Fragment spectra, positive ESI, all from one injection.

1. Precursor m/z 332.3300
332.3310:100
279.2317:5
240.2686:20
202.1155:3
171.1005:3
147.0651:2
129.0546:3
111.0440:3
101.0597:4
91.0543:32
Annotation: Benzyl-dimethyl-tetradecylammonium, CCCCCCCCCCCCCC[N+](C)(C)Cc1ccccc1 or a close isomer (C23H42N, [M]+). Eluted at 629 s.
Peak formulas, by exact mass: m/z 332.3310 C23H42N+ (precursor) | m/z 240.2686 C16H34N+ | m/z 91.0543 C7H7+
Ranked candidates for C23H42N [M]+: Benzyl-dimethyl-tetradecylammonium, CCCCCCCCCCCCCC[N+](C)(C)Cc1ccccc1 (92%) | none of these (8%)

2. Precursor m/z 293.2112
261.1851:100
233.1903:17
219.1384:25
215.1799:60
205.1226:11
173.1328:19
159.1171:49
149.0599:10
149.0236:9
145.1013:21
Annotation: Composition C18H29O3+; not identified further. Eluted at 631 s.
Peak formulas, by exact mass: m/z 261.1851 C17H25O2+ | m/z 233.1903 C16H25O+ | m/z 219.1384 C14H19O2+ | m/z 215.1799 C16H23+ | m/z 205.1226 C13H17O2+ | m/z 173.1328 C13H17+ | m/z 159.1171 C12H15+ | m/z 149.0599 C9H9O2+ | m/z 145.1013 C11H13+

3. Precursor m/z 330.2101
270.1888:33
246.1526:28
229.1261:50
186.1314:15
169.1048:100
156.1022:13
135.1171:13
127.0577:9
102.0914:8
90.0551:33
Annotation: C17H32NO3S+; most likely C17H31NO3S as [M+H]+. No structure assigned. Eluted at 631 s.
Peak formulas, by exact mass: m/z 270.1888 C15H28NOS+ | m/z 246.1526 C12H24NO2S+ | m/z 229.1261 C12H21O2S+ | m/z 186.1314 C10H20NS+ | m/z 169.1048 C10H17S+ | m/z 156.1022 C8H14NO2+ | m/z 135.1171 C10H15+ | m/z 127.0577 C7H11S+ | m/z 102.0914 C5H12NO+ | m/z 90.0551 C3H8NO2+

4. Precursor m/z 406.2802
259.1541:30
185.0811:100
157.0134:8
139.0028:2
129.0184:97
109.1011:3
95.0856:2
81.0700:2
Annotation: C20H40NO7+; most likely C20H36O7 as [M+NH4]+. No structure assigned. Eluted at 632 s.
Peak formulas, by exact mass: m/z 259.1541 C13H23O5+ | m/z 185.0811 C9H13O4+ | m/z 157.0134 C6H5O5+ | m/z 129.0184 C5H5O4+
Ranked candidates for C20H36O7 [M+NH4]+: CCCCCCOC(=O)C(O)(CC(=O)OCCCC)CC(=O)OCCCC (28%) | CCCCCCOC(=O)CC(O)(CC(=O)OCCCC)C(=O)OCCCC (in silico) (15%) | tributyl 2-ethoxypropane-1,2,3-tricarboxylate, CCCCOC(=O)CC(CC(=O)OCCCC)(OCC)C(=O)OCCCC (4%) | none of these (53%)

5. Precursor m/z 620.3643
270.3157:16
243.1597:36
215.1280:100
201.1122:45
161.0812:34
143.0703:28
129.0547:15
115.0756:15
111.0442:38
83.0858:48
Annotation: C30H54NO12+; most likely C30H50O12 as [M+NH4]+. No structure assigned. Eluted at 632 s.
Peak formulas, by exact mass: m/z 270.3157 C18H40N+ | m/z 243.1597 C13H23O4+ | m/z 215.1280 C11H19O4+ | m/z 201.1122 C10H17O4+ | m/z 161.0812 C7H13O4+ | m/z 143.0703 C7H11O3+ | m/z 129.0547 C6H9O3+ | m/z 115.0756 C6H11O2+ | m/z 111.0442 C6H7O2+ | m/z 83.0858 C6H11+

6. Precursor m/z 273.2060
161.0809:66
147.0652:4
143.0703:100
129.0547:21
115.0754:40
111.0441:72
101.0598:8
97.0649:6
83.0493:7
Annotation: C15H29O4+; most likely C15H28O4 as [M+H]+. No structure assigned. Eluted at 642 s.
Peak formulas, by exact mass: m/z 161.0809 C7H13O4+ | m/z 143.0703 C7H11O3+ | m/z 129.0547 C6H9O3+ | m/z 115.0754 C6H11O2+ | m/z 111.0441 C6H7O2+ | m/z 101.0598 C5H9O2+ | m/z 97.0649 C6H9O+ | m/z 83.0493 C5H7O+

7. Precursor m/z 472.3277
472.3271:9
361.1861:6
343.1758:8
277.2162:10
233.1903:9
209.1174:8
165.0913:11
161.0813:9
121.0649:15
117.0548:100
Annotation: C25H46NO7+; most likely C25H42O7 as [M+NH4]+. No structure assigned. Eluted at 645 s.
Peak formulas, by exact mass: m/z 472.3271 C25H46NO7+ (precursor) | m/z 343.1758 C17H27O7+ | m/z 277.2162 C18H29O2+ | m/z 233.1903 C16H25O+ | m/z 209.1174 C12H17O3+ | m/z 165.0913 C10H13O2+ | m/z 161.0813 C7H13O4+ | m/z 121.0649 C8H9O+ | m/z 117.0548 C5H9O3+
Ranked candidates for C25H42O7 [M+NH4]+: COC(=O)COCCOCCOCCOCCOc1ccc(C(C)(C)CC(C)(C)C)cc1 (in silico) (21%) | CCCCCCCCc1ccc(OCCOCCOCCOCCOCC(=O)OC)cc1 (4%) | none of these (75%)

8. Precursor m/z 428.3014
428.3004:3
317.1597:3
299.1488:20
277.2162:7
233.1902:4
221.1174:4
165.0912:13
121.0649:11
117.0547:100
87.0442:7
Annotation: C23H42NO6+; most likely C23H38O6 as [M+NH4]+. No structure assigned. Class: Benzene and substituted derivatives. Eluted at 646 s.
Peak formulas, by exact mass: m/z 428.3004 C23H42NO6+ (precursor) | m/z 299.1488 C15H23O6+ | m/z 277.2162 C18H29O2+ | m/z 233.1902 C16H25O+ | m/z 221.1174 C13H17O3+ | m/z 165.0912 C10H13O2+ | m/z 121.0649 C8H9O+ | m/z 117.0547 C5H9O3+ | m/z 87.0442 C4H7O2+
Ranked candidates for C23H38O6 [M+NH4]+: COC(=O)COCCOCCOCCOc1ccc(C(C)(C)CC(C)(C)C)cc1 (in silico) (20%) | CCCCCCCCc1ccc(OCCOCCOCCOCC(=O)OC)cc1 (4%) | none of these (76%)

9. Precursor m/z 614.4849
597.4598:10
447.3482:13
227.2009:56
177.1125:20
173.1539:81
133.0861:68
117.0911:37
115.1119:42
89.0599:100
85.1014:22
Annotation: C31H68NO10+; most likely C31H64O10 as [M+NH4]+. No structure assigned. Eluted at 646 s.
Peak formulas, by exact mass: m/z 597.4598 C31H65O10+ | m/z 227.2009 C14H27O2+ | m/z 177.1125 C8H17O4+ | m/z 173.1539 C10H21O2+ | m/z 133.0861 C6H13O3+ | m/z 117.0911 C6H13O2+ | m/z 115.1119 C7H15O+ | m/z 89.0599 C4H9O2+ | m/z 85.1014 C6H13+
Ranked candidates for C31H64O10 [M+NH4]+: CCCCOCC(C)OCC(C)OCC(C)OCC(C)OCC(C)OCC(C)OCC(C)OCC(C)OCC(C)O (43%) | CCCCOC(C)COC(C)COC(C)COC(C)COC(C)COC(C)COC(C)COC(C)COC(C)CO (14%) | none of these (43%)

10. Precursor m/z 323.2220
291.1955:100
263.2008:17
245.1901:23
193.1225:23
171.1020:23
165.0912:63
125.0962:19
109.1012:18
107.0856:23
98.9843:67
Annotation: C19H31O4+; most likely C19H30O4 as [M+H]+. No structure assigned. Eluted at 646 s.
Peak formulas, by exact mass: m/z 291.1955 C18H27O3+ | m/z 263.2008 C17H27O2+ | m/z 245.1901 C17H25O+ | m/z 193.1225 C12H17O2+ | m/z 171.1020 C9H15O3+ | m/z 165.0912 C10H13O2+ | m/z 125.0962 C8H13O+ | m/z 109.1012 C8H13+ | m/z 107.0856 C8H11+

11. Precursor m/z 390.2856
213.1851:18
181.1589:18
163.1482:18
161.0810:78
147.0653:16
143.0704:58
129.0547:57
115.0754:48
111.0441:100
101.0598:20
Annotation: Composition C20H40NO6+; not identified further. Eluted at 647 s.
Peak formulas, by exact mass: m/z 213.1851 C13H25O2+ | m/z 181.1589 C12H21O+ | m/z 163.1482 C12H19+ | m/z 161.0810 C7H13O4+ | m/z 147.0653 C6H11O4+ | m/z 143.0704 C7H11O3+ | m/z 129.0547 C6H9O3+ | m/z 115.0754 C6H11O2+ | m/z 111.0441 C6H7O2+ | m/z 101.0598 C5H9O2+

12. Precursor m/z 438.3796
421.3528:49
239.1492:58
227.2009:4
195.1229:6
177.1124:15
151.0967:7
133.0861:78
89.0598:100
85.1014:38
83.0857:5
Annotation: C23H52NO6+; most likely C23H48O6 as [M+NH4]+. No structure assigned. Eluted at 647 s.
Peak formulas, by exact mass: m/z 421.3528 C23H49O6+ | m/z 239.1492 C10H23O6+ | m/z 227.2009 C14H27O2+ | m/z 195.1229 C8H19O5+ | m/z 151.0967 C6H15O4+ | m/z 85.1014 C6H13+ | m/z 83.0857 C6H11+
Ranked candidates for C23H48O6 [M+NH4]+: 2-[2-[2-[2-(2-tridecoxyethoxy)ethoxy]ethoxy]ethoxy]ethanol, CCCCCCCCCCCCCOCCOCCOCCOCCOCCO (30%) | none of these (70%)

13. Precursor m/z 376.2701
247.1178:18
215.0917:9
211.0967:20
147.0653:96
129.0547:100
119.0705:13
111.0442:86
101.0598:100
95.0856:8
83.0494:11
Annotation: C19H38NO6+; most likely C19H34O6 as [M+NH4]+. No structure assigned. Eluted at 648 s.
Peak formulas, by exact mass: m/z 247.1178 C11H19O6+ | m/z 147.0653 C6H11O4+ | m/z 129.0547 C6H9O3+ | m/z 119.0705 C5H11O3+ | m/z 111.0442 C6H7O2+ | m/z 101.0598 C5H9O2+ | m/z 95.0856 C7H11+ | m/z 83.0494 C5H7O+

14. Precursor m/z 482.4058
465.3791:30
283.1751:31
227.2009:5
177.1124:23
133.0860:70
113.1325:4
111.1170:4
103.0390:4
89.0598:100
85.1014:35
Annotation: C25H56NO7+; most likely C25H52O7 as [M+NH4]+. No structure assigned. Eluted at 649 s.
Peak formulas, by exact mass: m/z 465.3791 C25H53O7+ | m/z 283.1751 C12H27O7+ | m/z 227.2009 C14H27O2+ | m/z 113.1325 C8H17+ | m/z 111.1170 C8H15+ | m/z 103.0390 C4H7O3+ | m/z 85.1014 C6H13+
Ranked candidates for C25H52O7 [M+NH4]+: CCCCCCCCCCCCCOCCOCCOCCOCCOCCOCCO (30%) | CC(C)CCCCCCCCCCOCCOCCOCCOCCOCCOCCO (9%) | none of these (61%)

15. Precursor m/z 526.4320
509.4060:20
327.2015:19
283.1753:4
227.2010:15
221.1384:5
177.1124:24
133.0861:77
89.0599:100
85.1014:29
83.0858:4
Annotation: C27H60NO8+; most likely C27H56O8 as [M+NH4]+. No structure assigned. Eluted at 650 s.
Peak formulas, by exact mass: m/z 509.4060 C27H57O8+ | m/z 327.2015 C14H31O8+ | m/z 283.1753 C12H27O7+ | m/z 227.2010 C14H27O2+ | m/z 85.1014 C6H13+ | m/z 83.0858 C6H11+
Ranked candidates for C27H56O8 [M+NH4]+: CCCCCCCCCCCCCOCCOCCOCCOCCOCCOCCOCCO (19%) | CCCCCCCCCCCC(C)OCCOCCOCCOCCOCCOCCOCCO (in silico) (10%) | none of these (71%)

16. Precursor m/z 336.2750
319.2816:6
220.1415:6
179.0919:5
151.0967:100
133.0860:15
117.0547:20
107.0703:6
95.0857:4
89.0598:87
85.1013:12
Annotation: C17H38NO5+; most likely C17H34O5 as [M+NH4]+. No structure assigned. Eluted at 650 s.
Peak formulas, by exact mass: m/z 179.0919 C7H15O5+ | m/z 151.0967 C6H15O4+ | m/z 117.0547 C5H9O3+ | m/z 107.0703 C4H11O3+ | m/z 85.1013 C6H13+
Ranked candidates for C17H34O5 [M+NH4]+: CCCCCCCCCCOCCOCCOCCOC=O (in silico) (17%) | none of these (83%)

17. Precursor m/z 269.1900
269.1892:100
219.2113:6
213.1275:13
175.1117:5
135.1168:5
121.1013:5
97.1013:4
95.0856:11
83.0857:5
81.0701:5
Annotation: Composition C19H25O+; not identified further. Eluted at 651 s.
Peak formulas, by exact mass: m/z 269.1892 C19H25O+ (precursor) | m/z 213.1275 C15H17O+ | m/z 175.1117 C12H15O+ | m/z 135.1168 C10H15+ | m/z 121.1013 C9H13+ | m/z 97.1013 C7H13+ | m/z 95.0856 C7H11+ | m/z 83.0857 C6H11+ | m/z 81.0701 C6H9+

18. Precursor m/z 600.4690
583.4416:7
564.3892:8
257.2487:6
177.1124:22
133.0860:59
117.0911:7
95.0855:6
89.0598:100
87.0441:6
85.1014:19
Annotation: C30H66NO10+; most likely C30H62O10 as [M+NH4]+. No structure assigned. Class: Organooxygen compounds. Eluted at 651 s.
Peak formulas, by exact mass: m/z 583.4416 C30H63O10+ | m/z 257.2487 C16H33O2+ | m/z 177.1124 C8H17O4+ | m/z 133.0860 C6H13O3+ | m/z 117.0911 C6H13O2+ | m/z 95.0855 C7H11+ | m/z 89.0598 C4H9O2+ | m/z 87.0441 C4H7O2+ | m/z 85.1014 C6H13+
Ranked candidates for C30H62O10 [M+NH4]+: CCCCCCCCCCOCC(C)OCC(C)OCCOCCOCCOCCOCCOCCOCCO (51%) | Polidocanol, CCCCCCCCCCCCOCCOCCOCCOCCOCCOCCOCCOCCOCCO (3%) | none of these (46%)

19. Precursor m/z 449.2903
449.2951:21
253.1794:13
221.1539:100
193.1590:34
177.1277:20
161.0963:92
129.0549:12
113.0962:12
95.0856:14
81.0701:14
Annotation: Composition C26H41O6+; not identified further. Eluted at 652 s.
Peak formulas, by exact mass: m/z 449.2951 C26H41O6+ (precursor) | m/z 253.1794 C15H25O3+ | m/z 221.1539 C14H21O2+ | m/z 193.1590 C13H21O+ | m/z 177.1277 C12H17O+ | m/z 161.0963 C11H13O+ | m/z 129.0549 C6H9O3+ | m/z 113.0962 C7H13O+ | m/z 95.0856 C7H11+ | m/z 81.0701 C6H9+

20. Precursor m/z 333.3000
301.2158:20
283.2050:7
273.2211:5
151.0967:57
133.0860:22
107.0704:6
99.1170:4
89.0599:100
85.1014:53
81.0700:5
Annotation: Composition C19H41O4+; not identified further. Eluted at 654 s.
Peak formulas, by exact mass: m/z 151.0967 C6H15O4+ | m/z 107.0704 C4H11O3+ | m/z 99.1170 C7H15+ | m/z 85.1014 C6H13+ | m/z 81.0700 C6H9+

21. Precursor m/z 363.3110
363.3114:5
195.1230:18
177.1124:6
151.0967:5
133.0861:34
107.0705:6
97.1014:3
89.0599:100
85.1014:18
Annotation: Composition C20H43O5+; not identified further. Eluted at 654 s.
Peak formulas, by exact mass: m/z 363.3114 C20H43O5+ (precursor) | m/z 195.1230 C8H19O5+ | m/z 151.0967 C6H15O4+ | m/z 107.0705 C4H11O3+ | m/z 85.1014 C6H13+

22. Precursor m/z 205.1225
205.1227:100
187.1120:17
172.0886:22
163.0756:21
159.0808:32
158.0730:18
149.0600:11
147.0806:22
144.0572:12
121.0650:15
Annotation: Composition C13H17O2+; not identified further. Eluted at 656 s.
Peak formulas, by exact mass: m/z 205.1227 C13H17O2+ (precursor) | m/z 187.1120 C13H15O+ | m/z 172.0886 C12H12O+• | m/z 163.0756 C10H11O2+ | m/z 159.0808 C11H11O+ | m/z 158.0730 C11H10O+• | m/z 149.0600 C9H9O2+ | m/z 147.0806 C10H11O+ | m/z 144.0572 C10H8O+• | m/z 121.0650 C8H9O+

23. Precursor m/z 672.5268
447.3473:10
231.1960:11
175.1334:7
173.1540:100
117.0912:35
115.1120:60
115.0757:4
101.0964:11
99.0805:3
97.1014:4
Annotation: C34H74NO11+; most likely C34H70O11 as [M+NH4]+. No structure assigned. Eluted at 656 s.
Peak formulas, by exact mass: m/z 231.1960 C13H27O3+ | m/z 175.1334 C9H19O3+ | m/z 173.1540 C10H21O2+ | m/z 117.0912 C6H13O2+ | m/z 115.1120 C7H15O+ | m/z 115.0757 C6H11O2+ | m/z 101.0964 C6H13O+ | m/z 97.1014 C7H13+
Ranked candidates for C34H70O11 [M+NH4]+: CCCCOC(C)COC(C)COC(C)COC(C)COC(C)COC(C)COC(C)COC(C)COC(C)COC(C)CO (15%) | CCCCOCC(C)OCC(C)OCC(C)OCC(C)OCC(C)OCC(C)OCC(C)OCC(C)OCC(C)OCC(C)O (in silico) (12%) | none of these (73%)

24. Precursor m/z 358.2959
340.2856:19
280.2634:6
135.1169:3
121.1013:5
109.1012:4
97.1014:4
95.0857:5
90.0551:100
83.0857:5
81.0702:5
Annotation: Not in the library, but it fragments like 2-(3-hydroxyheptadecanamido)acetic acid (CCCCCCCCCCCCCCC(O)CC(=O)NCC(=O)O) offset by +14.0157 = +CH2. 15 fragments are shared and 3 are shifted. Formula C20H39NO4, [M+H]+. Probably one more CH2 (methylated form or homolog); the site is not known. The formula is firmer than the structure. Eluted at 657 s.
Peak formulas, by exact mass: m/z 340.2856 C20H38NO3+ | m/z 280.2634 C18H34NO+ | m/z 135.1169 C10H15+ | m/z 121.1013 C9H13+ | m/z 109.1012 C8H13+ | m/z 97.1014 C7H13+ | m/z 95.0857 C7H11+ | m/z 90.0551 C3H8NO2+ | m/z 83.0857 C6H11+ | m/z 81.0702 C6H9+

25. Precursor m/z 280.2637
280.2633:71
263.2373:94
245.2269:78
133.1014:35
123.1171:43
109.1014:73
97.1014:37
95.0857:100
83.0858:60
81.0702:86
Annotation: Composition C18H34NO+; not identified further. Eluted at 657 s.
Peak formulas, by exact mass: m/z 280.2633 C18H34NO+ (precursor) | m/z 263.2373 C18H31O+ | m/z 245.2269 C18H29+ | m/z 133.1014 C10H13+ | m/z 123.1171 C9H15+ | m/z 109.1014 C8H13+ | m/z 97.1014 C7H13+ | m/z 95.0857 C7H11+ | m/z 83.0858 C6H11+ | m/z 81.0702 C6H9+

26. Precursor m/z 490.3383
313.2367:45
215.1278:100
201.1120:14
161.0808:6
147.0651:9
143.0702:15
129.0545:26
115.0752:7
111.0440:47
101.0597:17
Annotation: C25H48NO8+; most likely C25H44O8 as [M+NH4]+. No structure assigned. Eluted at 658 s.
Peak formulas, by exact mass: m/z 313.2367 C18H33O4+ | m/z 215.1278 C11H19O4+ | m/z 201.1120 C10H17O4+ | m/z 161.0808 C7H13O4+ | m/z 147.0651 C6H11O4+ | m/z 143.0702 C7H11O3+ | m/z 129.0545 C6H9O3+ | m/z 115.0752 C6H11O2+ | m/z 111.0440 C6H7O2+ | m/z 101.0597 C5H9O2+

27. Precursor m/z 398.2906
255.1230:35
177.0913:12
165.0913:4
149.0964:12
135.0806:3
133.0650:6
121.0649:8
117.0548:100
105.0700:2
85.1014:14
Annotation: Composition C22H40NO5+; not identified further. Eluted at 659 s.
Peak formulas, by exact mass: m/z 255.1230 C13H19O5+ | m/z 177.0913 C11H13O2+ | m/z 149.0964 C10H13O+ | m/z 133.0650 C9H9O+ | m/z 121.0649 C8H9O+ | m/z 117.0548 C5H9O3+ | m/z 85.1014 C6H13+

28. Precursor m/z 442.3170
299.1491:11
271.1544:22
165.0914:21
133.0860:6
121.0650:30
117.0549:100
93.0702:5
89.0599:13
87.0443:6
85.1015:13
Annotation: Composition C24H44NO6+; not identified further. Eluted at 661 s.
Peak formulas, by exact mass: m/z 299.1491 C15H23O6+ | m/z 271.1544 C14H23O5+ | m/z 165.0914 C10H13O2+ | m/z 121.0650 C8H9O+ | m/z 117.0549 C5H9O3+ | m/z 93.0702 C7H9+ | m/z 87.0443 C4H7O2+ | m/z 85.1015 C6H13+

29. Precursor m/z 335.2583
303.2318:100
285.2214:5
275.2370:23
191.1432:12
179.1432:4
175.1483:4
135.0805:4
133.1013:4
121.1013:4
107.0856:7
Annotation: Level 3: related to the [M+H]+ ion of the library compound, C=C1CCC2C(C)(C)CCCC2(C)C1CCC(=CC(=O)OC)COC(C)=O, with -C2H2O (-42.0106 Da). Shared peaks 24, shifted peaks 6. So [M+H]+ of C21H34O3. The formula is firmer than the structure. Eluted at 661 s.
Peak formulas, by exact mass: m/z 303.2318 C20H31O2+ | m/z 285.2214 C20H29O+ | m/z 275.2370 C19H31O+ | m/z 179.1432 C12H19O+ | m/z 175.1483 C13H19+ | m/z 135.0805 C9H11O+ | m/z 133.1013 C10H13+ | m/z 121.1013 C9H13+ | m/z 107.0856 C8H11+

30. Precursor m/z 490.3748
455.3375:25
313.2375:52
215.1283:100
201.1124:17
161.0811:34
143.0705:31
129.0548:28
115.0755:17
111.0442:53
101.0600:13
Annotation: C26H52NO7+; most likely C26H48O7 as [M+NH4]+. No structure assigned. Eluted at 661 s.
Peak formulas, by exact mass: m/z 455.3375 C26H47O6+ | m/z 313.2375 C18H33O4+ | m/z 215.1283 C11H19O4+ | m/z 201.1124 C10H17O4+ | m/z 161.0811 C7H13O4+ | m/z 143.0705 C7H11O3+ | m/z 129.0548 C6H9O3+ | m/z 115.0755 C6H11O2+ | m/z 111.0442 C6H7O2+ | m/z 101.0600 C5H9O2+

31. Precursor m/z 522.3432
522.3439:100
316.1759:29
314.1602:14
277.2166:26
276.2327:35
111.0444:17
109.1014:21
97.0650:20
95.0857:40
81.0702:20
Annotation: Composition C29H48NO7+; not identified further. Eluted at 663 s.
Peak formulas, by exact mass: m/z 522.3439 C29H48NO7+ (precursor) | m/z 316.1759 C15H26NO6+ | m/z 314.1602 C15H24NO6+ | m/z 277.2166 C18H29O2+ | m/z 276.2327 C18H30NO+ | m/z 111.0444 C6H7O2+ | m/z 109.1014 C8H13+ | m/z 97.0650 C6H9O+ | m/z 95.0857 C7H11+ | m/z 81.0702 C6H9+

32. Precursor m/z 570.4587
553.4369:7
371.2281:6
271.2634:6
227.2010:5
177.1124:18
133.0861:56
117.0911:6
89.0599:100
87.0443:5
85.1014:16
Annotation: Level 3: related to the [M+NH4]+ ion of Polidocanol, CCCCCCCCCCCCOCCOCCOCCOCCOCCOCCOCCOCCOCCO, with -CH2O (-30.0106 Da). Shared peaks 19, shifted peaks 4. Formula C29H60O9, [M+NH4]+. The link is tentative. Eluted at 665 s.
Peak formulas, by exact mass: m/z 371.2281 C16H35O9+ | m/z 271.2634 C17H35O2+ | m/z 177.1124 C8H17O4+ | m/z 133.0861 C6H13O3+ | m/z 117.0911 C6H13O2+ | m/z 89.0599 C4H9O2+ | m/z 87.0443 C4H7O2+ | m/z 85.1014 C6H13+

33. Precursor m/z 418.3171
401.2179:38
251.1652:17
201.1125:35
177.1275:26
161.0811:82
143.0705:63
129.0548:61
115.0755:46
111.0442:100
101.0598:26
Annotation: C22H44NO6+; most likely C22H40O6 as [M+NH4]+. No structure assigned. Eluted at 665 s.
Peak formulas, by exact mass: m/z 201.1125 C10H17O4+ | m/z 177.1275 C12H17O+ | m/z 161.0811 C7H13O4+ | m/z 143.0705 C7H11O3+ | m/z 129.0548 C6H9O3+ | m/z 115.0755 C6H11O2+ | m/z 111.0442 C6H7O2+ | m/z 101.0598 C5H9O2+

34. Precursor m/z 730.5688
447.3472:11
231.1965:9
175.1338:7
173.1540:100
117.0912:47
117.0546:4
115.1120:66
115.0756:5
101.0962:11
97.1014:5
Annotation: C37H80NO12+; most likely C37H76O12 as [M+NH4]+. No structure assigned. Eluted at 665 s.
Peak formulas, by exact mass: m/z 231.1965 C13H27O3+ | m/z 175.1338 C9H19O3+ | m/z 173.1540 C10H21O2+ | m/z 117.0912 C6H13O2+ | m/z 115.1120 C7H15O+ | m/z 115.0756 C6H11O2+ | m/z 101.0962 C6H13O+ | m/z 97.1014 C7H13+
Ranked candidates for C37H76O12 [M+NH4]+: CCCCOCC(C)OCC(C)OCC(C)OCC(C)OCC(C)OCC(C)OCC(C)OCC(C)OCC(C)OCC(C)OCC(C)O (38%) | CCCCOC(C)COC(C)COC(C)COC(C)COC(C)COC(C)COC(C)COC(C)COC(C)COC(C)COC(C)CO (13%) | CCCCOCCCOCCCOCCCOCCCOCCCOCCCOCCCOCCCOCCCOCCCOCCCO (3%) | none of these (46%)

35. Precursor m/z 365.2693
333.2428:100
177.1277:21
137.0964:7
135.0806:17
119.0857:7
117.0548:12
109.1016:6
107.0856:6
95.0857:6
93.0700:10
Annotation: Composition C22H37O4+; not identified further. Eluted at 667 s.
Peak formulas, by exact mass: m/z 333.2428 C21H33O3+ | m/z 177.1277 C12H17O+ | m/z 137.0964 C9H13O+ | m/z 135.0806 C9H11O+ | m/z 119.0857 C9H11+ | m/z 117.0548 C5H9O3+ | m/z 109.1016 C8H13+ | m/z 107.0856 C8H11+ | m/z 95.0857 C7H11+ | m/z 93.0700 C7H9+

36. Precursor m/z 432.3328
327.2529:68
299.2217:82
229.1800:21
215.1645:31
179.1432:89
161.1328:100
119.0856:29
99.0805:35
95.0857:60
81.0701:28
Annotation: C23H46NO6+; most likely C23H42O6 as [M+NH4]+. No structure assigned. Eluted at 669 s.
Peak formulas, by exact mass: m/z 327.2529 C19H35O4+ | m/z 299.2217 C17H31O4+ | m/z 229.1800 C13H25O3+ | m/z 215.1645 C12H23O3+ | m/z 179.1432 C12H19O+ | m/z 161.1328 C12H17+ | m/z 119.0856 C9H11+ | m/z 99.0805 C6H11O+ | m/z 95.0857 C7H11+ | m/z 81.0701 C6H9+

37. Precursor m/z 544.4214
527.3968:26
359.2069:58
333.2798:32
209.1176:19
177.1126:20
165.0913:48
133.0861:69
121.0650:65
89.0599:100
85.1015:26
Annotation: C30H58NO7+; most likely C30H54O7 as [M+NH4]+. No structure assigned. Eluted at 669 s.
Peak formulas, by exact mass: m/z 359.2069 C18H31O7+ | m/z 209.1176 C12H17O3+ | m/z 165.0913 C10H13O2+ | m/z 121.0650 C8H9O+ | m/z 85.1015 C6H13+

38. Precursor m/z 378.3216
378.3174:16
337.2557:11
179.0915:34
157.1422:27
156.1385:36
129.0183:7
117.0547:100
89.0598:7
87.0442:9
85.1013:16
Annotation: Composition C20H44NO5+; not identified further. Eluted at 671 s.
Peak formulas, by exact mass: m/z 378.3174 C20H44NO5+ (precursor) | m/z 179.0915 C7H15O5+ | m/z 156.1385 C9H18NO+ | m/z 117.0547 C5H9O3+ | m/z 87.0442 C4H7O2+ | m/z 85.1013 C6H13+

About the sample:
Source given for the study: environmental samples
Mass spectrometer: Q Exactive
Preparation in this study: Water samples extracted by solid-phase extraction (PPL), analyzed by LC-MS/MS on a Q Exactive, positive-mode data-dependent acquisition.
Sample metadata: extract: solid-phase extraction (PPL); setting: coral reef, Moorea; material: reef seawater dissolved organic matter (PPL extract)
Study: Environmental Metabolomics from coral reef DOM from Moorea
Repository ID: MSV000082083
